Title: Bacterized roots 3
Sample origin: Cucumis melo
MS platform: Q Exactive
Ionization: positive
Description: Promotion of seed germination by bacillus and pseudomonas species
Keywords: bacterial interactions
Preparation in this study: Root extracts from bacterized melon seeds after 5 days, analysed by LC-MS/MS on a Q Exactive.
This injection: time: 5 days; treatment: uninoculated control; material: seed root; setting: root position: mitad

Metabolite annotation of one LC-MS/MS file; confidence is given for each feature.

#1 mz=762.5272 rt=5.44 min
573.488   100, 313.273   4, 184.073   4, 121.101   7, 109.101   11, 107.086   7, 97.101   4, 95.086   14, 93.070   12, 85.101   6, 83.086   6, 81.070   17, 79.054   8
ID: [M+NH4]+ of PG 34:3, C40H73O10P (rule-based lipid annotation).
Assigned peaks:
- 79.054 C6H7+
- 81.070 C6H9+
- 83.086 C6H11+
- 85.101 C6H13+
- 93.070 C7H9+
- 95.086 C7H11+
- 97.101 C7H13+
- 107.086 C8H11+
- 109.101 C8H13+
- 121.101 C9H13+
- 313.273 C19H37O3+
- 573.488 C37H65O4+

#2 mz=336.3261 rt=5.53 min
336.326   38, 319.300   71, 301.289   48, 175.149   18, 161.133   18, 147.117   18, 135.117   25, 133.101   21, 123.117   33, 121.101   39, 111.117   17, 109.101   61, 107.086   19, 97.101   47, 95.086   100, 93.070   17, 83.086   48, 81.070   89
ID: C22H42NO+; most likely C22H41NO as [M+H]+. No structure assigned. Estimated probability 0.95.
Assigned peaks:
- 81.070 C6H9+
- 83.086 C6H11+
- 93.070 C7H9+
- 95.086 C7H11+
- 97.101 C7H13+
- 107.086 C8H11+
- 109.101 C8H13+
- 111.117 C8H15+
- 121.101 C9H13+
- 123.117 C9H15+
- 133.101 C10H13+
- 135.117 C10H15+
- 147.117 C11H15+
- 161.133 C12H17+
- 175.149 C13H19+
- 301.289 C22H37+ (H2O + NH3 lost)
- 319.300 C22H39O+ (NH3 lost)
- 336.326 precursor

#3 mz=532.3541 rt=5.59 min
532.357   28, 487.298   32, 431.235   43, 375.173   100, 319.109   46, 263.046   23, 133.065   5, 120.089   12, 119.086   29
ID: Unknown.

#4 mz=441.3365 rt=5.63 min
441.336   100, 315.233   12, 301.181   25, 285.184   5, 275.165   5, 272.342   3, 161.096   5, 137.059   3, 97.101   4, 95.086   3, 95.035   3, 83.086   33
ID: Formula only (level 4): ion C29H45O3+; adduct uncertain.
Assigned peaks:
- 83.086 C6H11+
- 95.086 C7H11+
- 97.101 C7H13+
- 137.059 C8H9O2+
- 161.096 C11H13O+
- 275.165 C17H23O3+
- 285.184 C19H25O2+
- 301.181 C19H25O3+
- 315.233 C21H31O2+
- 441.336 precursor

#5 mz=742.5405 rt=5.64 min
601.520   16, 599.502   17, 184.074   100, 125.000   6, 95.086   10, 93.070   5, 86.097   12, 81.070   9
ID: Ion formula C41H77NO8P+; adduct and structure open. Estimated probability 1.00.
Assigned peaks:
- 81.070 C6H9+
- 86.097 C5H12N+
- 93.070 C7H9+
- 95.086 C7H11+
- 125.000 C2H6O4P+
- 184.074 C5H15NO4P+
- 599.502 C39H67O4+
- 601.520 C39H69O4+
